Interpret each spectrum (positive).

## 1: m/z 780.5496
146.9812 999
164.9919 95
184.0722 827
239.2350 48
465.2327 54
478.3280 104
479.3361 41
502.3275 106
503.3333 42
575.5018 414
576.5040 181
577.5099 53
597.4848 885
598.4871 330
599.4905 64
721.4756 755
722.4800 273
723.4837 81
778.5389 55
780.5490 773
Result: Composition C42H80NNaO8P+; not identified further. Likely class: Glycerophospholipids. Estimated probability 0.98. RT 408 s.

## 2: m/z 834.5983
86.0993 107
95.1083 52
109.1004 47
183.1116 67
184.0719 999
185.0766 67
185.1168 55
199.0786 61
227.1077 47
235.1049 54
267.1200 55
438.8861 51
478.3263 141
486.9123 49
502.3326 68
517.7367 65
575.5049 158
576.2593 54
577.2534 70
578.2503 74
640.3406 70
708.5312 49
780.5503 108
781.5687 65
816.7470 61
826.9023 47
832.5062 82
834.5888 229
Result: phosphatidylcholine; PC 40:6; C48H84NO8P; [M+H]+. RT 326 s.

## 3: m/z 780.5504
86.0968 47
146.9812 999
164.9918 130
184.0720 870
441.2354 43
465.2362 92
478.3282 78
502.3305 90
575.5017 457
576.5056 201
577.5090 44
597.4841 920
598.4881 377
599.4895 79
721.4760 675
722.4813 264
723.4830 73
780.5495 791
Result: Composition C42H80NNaO8P+; not identified further. Likely class: Glycerophospholipids. Estimated probability 0.98. RT 441 s.

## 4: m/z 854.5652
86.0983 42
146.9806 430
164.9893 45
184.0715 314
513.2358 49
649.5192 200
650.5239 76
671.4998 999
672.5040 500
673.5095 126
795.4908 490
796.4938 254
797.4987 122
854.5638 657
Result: Likely formula C48H82NO8P ([M+Na]+, ion C48H82NNaO8P+). Likely class: Glycerophospholipids. Estimated probability 0.96. RT 514 s.

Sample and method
MS platform: impact
Run type: blank
Method: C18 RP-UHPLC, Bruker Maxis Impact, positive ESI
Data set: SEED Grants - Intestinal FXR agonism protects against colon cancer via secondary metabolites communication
Keywords: SEED Grants, Mouse, GNPS, Metabolomics
